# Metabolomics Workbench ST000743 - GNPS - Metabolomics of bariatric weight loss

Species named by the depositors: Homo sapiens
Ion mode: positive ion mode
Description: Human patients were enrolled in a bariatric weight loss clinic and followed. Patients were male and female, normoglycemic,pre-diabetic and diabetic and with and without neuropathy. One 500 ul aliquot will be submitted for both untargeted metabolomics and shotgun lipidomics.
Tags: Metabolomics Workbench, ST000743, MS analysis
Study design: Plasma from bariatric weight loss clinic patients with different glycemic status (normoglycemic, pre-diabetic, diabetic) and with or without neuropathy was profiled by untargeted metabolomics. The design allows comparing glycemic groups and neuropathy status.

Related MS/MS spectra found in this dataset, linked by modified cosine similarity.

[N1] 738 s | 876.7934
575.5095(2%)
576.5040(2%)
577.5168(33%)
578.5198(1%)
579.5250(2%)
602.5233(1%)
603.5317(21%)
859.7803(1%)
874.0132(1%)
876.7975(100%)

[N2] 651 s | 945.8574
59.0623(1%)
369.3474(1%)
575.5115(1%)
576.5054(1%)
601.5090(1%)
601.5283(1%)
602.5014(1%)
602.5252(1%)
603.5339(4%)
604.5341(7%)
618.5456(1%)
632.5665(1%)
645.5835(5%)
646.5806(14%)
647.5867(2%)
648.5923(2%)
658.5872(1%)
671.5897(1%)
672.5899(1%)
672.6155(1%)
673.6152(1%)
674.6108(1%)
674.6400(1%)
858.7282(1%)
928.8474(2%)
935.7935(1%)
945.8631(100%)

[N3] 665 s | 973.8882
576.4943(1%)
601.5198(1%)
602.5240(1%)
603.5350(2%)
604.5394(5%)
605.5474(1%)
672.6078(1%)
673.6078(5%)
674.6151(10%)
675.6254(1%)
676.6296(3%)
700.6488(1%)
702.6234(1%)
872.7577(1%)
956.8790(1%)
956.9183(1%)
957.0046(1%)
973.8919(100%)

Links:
N1 to N3: +97.0948, +C6H11N
N2 to N3: +28.0308, +C2H4

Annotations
N1: Ion C55H106NO6+, likely [M+NH4]+ of C55H102O6; structure open. Class: Glycerolipids.
N3: Composition C61H117N2O6+; not identified further. Another ion of the same compound would help confirm this.
N2: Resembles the [M+NH4]+ spectrum of TG 55:3 (m/z 916.8328); the precursor differs by +CH3N. So [M+NH4]+ of C59H109NO6. The scaffold is a hypothesis.
